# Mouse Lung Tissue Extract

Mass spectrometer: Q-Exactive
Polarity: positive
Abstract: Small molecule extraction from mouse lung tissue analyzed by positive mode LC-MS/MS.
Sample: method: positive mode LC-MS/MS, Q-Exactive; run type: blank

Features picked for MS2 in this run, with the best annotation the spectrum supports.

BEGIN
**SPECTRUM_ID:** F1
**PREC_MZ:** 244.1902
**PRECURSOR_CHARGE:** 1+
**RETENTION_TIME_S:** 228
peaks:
• 81.0707,68 [C6H9+]
• 83.0863,66 [C6H11+]
• 95.0865,73 [C7H11+]
• 100.0766,75 [C5H10NO+]
• 163.1504,167
• 180.1750,295 [C12H22N+ loss of CH2O2 + H2O]
• 226.1807,1000 [C13H24NO2+ loss of H2O]
• 226.2164,633
• 227.1874,193
• 227.2227,69
END
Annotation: Likely formula C13H25NO3 ([M+H]+, ion C13H26NO3+). Likely class: Fatty Acyls. (p = 0.90).
Ranked candidates for C13H25NO3 [M+H]+: 13-amino-13-oxotridecanoic acid, NC(=O)CCCCCCCCCCCC(=O)O (in silico) 21%; something else 79%

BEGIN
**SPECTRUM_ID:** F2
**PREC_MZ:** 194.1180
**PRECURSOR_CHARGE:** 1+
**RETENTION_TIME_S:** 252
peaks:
• 57.0704,110 [C4H9+]
• 58.0656,192 [C3H8N+]
• 107.0506,39
• 109.9601,40
• 113.9639,197
• 131.9746,129
• 135.0444,653 [C8H7O2+ loss of C3H9N]
• 136.0476,73
• 139.0394,44
• 194.1181,1000 [precursor]
END
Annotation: The ion is C11H16NO2+. (p = 0.92).
Ranked candidates for C11H16NO2 [M]+: (4-carboxyphenyl)methyl-trimethylazanium, C[N+](C)(C)Cc1ccc(C(=O)O)cc1 22%; (3-carboxyphenyl)methyl-trimethylazanium, C[N+](C)(C)Cc1cccc(C(=O)O)c1 6%; something else 72%

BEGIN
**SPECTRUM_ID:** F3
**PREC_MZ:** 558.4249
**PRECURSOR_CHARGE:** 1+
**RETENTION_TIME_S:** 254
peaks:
• 57.0344,49 [C3H5O+]
• 59.0496,1000 [C3H7O+]
• 115.0765,22
• 117.0912,469 [C6H13O2+]
• 118.0953,24
• 175.1334,135 [C9H19O3+]
• 233.1775,62
END
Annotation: PPG (9), CC(O)COC(C)COC(C)COC(C)COC(C)COC(C)COC(C)COC(C)COC(C)CO; C27H56O10, [M+NH4]+. No standard was run. Likely class: Organooxygen compounds. (p = 0.97).
Ranked candidates for C27H56O10 [M+NH4]+: PPG (9), CC(O)COC(C)COC(C)COC(C)COC(C)COC(C)COC(C)COC(C)COC(C)CO 97%; something else 3%

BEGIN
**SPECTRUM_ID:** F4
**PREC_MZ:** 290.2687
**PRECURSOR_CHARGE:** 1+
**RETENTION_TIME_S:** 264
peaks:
• 56.0504,46 [C3H6N+]
• 57.0708,22 [C4H9+]
• 58.0661,52 [C3H8N+]
• 74.0610,58 [C3H8NO+]
• 88.0766,65 [C4H10NO+]
• 118.0878,46
• 122.0828,78
• 242.2479,407 [C15H32NO+ loss of CH4O2]
• 243.2553,80
• 290.2684,1000 [precursor]
END
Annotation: Likely formula C16H35NO3 ([M+H]+, ion C16H36NO3+). Likely class: Organonitrogen compounds. (p = 0.90).
Ranked candidates for C16H35NO3 [M+H]+: N,N-bis(2-hydroxyethyl)dodecan-1-amine oxide, CCCCCCCCCCCC[N+]([O-])(CCO)CCO 49%; something else 51%

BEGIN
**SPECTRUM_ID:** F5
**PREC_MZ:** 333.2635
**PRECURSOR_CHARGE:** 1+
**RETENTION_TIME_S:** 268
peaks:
• 57.0704,407 [C4H9+]
• 67.0546,523 [C5H7+]
• 81.0701,821 [C6H9+]
• 95.0856,651 [C7H11+]
• 109.1027,424
• 113.0975,344
• 121.1014,276 [C9H13+]
• 127.1123,275 [C8H15O+]
• 135.1171,345 [C10H15+]
• 279.2314,1000 [C18H31O2+ loss of 3 H2O]
END
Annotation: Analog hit: FA 18:1;O2 | [M+H]+ | delta +18.0106 | +H2O. Ion formula C18H37O5+. Most simply water added: a hydrated form, or a less dehydrated ion of the same compound, position undetermined. The link is tentative.

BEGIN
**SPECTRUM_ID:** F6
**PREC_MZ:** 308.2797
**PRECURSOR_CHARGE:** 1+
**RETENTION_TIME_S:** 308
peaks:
• 57.0704,470 [C4H9+]
• 71.0859,758 [C5H11+]
• 72.0895,50
• 85.1012,760 [C6H13+]
• 89.0598,934
• 99.1177,65 [C7H15+]
• 133.0862,304
• 151.0966,1000 [C6H15O4+]
• 268.3045,55
• 291.2573,292
END
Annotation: Likely formula C16H34O4 ([M+NH4]+, ion C16H38NO4+). Likely class: Organooxygen compounds. (p = 0.97).
Ranked candidates for C16H34O4 [M+NH4]+: 2-[2-(2-decoxyethoxy)ethoxy]ethanol, CCCCCCCCCCOCCOCCOCCO 49%; 2-[2-[2-(8-methylnonoxy)ethoxy]ethoxy]ethanol, CC(C)CCCCCCCOCCOCCOCCO 14%; 2-[2-[2-(3-methylnonoxy)ethoxy]ethoxy]ethanol, CCCCCCC(C)CCOCCOCCOCCO 6%; 2-[2-[2-(7-methylnonoxy)ethoxy]ethoxy]ethanol, CCC(C)CCCCCCOCCOCCOCCO 4%; something else 27%

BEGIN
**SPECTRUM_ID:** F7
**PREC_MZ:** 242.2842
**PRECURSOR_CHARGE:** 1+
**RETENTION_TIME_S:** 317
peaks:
• 57.0704,413 [C4H9+]
• 58.0736,18
• 71.0859,315 [C5H11+]
• 72.0891,21
• 85.1013,210 [C6H13+]
• 86.1046,19
• 131.9745,18
• 159.9693,26
• 177.9797,31
• 242.2842,1000 [precursor]
END
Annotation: The ion is C16H36N+. Likely class: Organonitrogen compounds. (p = 1.00)

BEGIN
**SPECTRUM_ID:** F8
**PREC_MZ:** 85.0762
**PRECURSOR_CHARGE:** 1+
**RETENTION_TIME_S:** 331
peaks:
• 56.0500,93 [C3H6N+ loss of CH3N]
• 57.0457,33 [C2H5N2+ loss of C2H4]
• 57.0534,45
• 58.0296,22
• 58.0656,193 [C3H8N+ loss of HCN]
• 68.0499,207 [C4H6N+ loss of NH3]
• 69.0577,52
• 70.0655,51
• 71.0609,37 [C3H7N2+ loss of CH2]
• 85.0762,1000 [precursor]
END
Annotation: Likely formula C4H8N2 ([M+H]+, ion C4H9N2+). (p = 0.86)

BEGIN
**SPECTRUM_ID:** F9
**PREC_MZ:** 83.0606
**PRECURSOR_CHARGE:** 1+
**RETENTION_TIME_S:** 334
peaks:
• 56.0500,1000 [C3H6N+ loss of HCN]
• 57.0533,48
• 72.9374,21
• 83.0605,514 [precursor]
END
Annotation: Likely formula C4H6N2 ([M+H]+, ion C4H7N2+). Likely class: Azoles. (p = 0.98).
Ranked candidates for C4H6N2 [M+H]+: Fomepizole, Cc1cn[nH]c1 30%; 4-methylimidazole, Cc1cnc[nH]1 5%; 1-Methylimidazole, Cn1ccnc1 5%; something else 60%

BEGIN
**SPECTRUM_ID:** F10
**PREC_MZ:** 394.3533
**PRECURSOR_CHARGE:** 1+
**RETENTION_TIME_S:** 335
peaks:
• 57.0704,398 [C4H9+]
• 71.0859,379 [C5H11+]
• 85.1013,296 [C6H13+]
• 89.0598,1000
• 133.0862,527
• 151.0969,109 [C6H15O4+]
• 177.1147,108
• 195.1232,911 [C8H19O5+]
• 196.1268,97
• 377.3271,194 [C21H45O5+ loss of NH3]
END
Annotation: Likely formula C21H44O5 ([M+NH4]+, ion C21H48NO5+). Likely class: Organooxygen compounds. (p = 0.99).
Ranked candidates for C21H44O5 [M+NH4]+: 2-[2-[2-(2-tridecoxyethoxy)ethoxy]ethoxy]ethanol, CCCCCCCCCCCCCOCCOCCOCCOCCO 30%; 2-[2-[2-[2-(11-methyldodecoxy)ethoxy]ethoxy]ethoxy]ethanol, CC(C)CCCCCCCCCCOCCOCCOCCOCCO 5%; something else 65%

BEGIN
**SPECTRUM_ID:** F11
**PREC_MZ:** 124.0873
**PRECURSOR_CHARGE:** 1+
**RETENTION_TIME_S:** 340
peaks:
• 56.0500,122 [C3H6N+ loss of C3H4N2]
• 68.0499,88 [C4H6N+ loss of C2H4N2]
• 81.0449,210 [C4H5N2+ loss of C2H5N]
• 82.0527,636
• 83.0560,62
• 83.0605,473 [C4H7N2+ loss of C2H3N]
• 96.0683,69
• 97.0762,106 [C5H9N2+ loss of HCN]
• 107.0605,144 [C6H7N2+ loss of NH3]
• 124.0872,1000 [precursor]
END
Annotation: The ion is C6H10N3+. (p = 1.00)

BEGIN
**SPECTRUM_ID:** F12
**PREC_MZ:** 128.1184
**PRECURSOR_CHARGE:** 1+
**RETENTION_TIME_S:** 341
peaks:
• 59.0609,199 [C2H7N2+ loss of C4H7N]
• 60.0449,93
• 70.0655,593 [C4H8N+ loss of C2H6N2]
• 83.0606,69 [C4H7N2+ loss of C2H7N]
• 85.0762,396 [C4H9N2+ loss of C2H5N]
• 86.0065,422
• 111.0919,1000 [C6H11N2+ loss of NH3]
• 111.9685,154
• 112.0952,80
• 128.1185,116 [precursor]
END
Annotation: The ion is C6H14N3+. (p = 1.00).
Ranked candidates for C6H13N3 [M+H]+: 2-(2-methyl-4,5-dihydroimidazol-1-yl)ethanamine, CC1=NCCN1CCN 10%; something else 90%
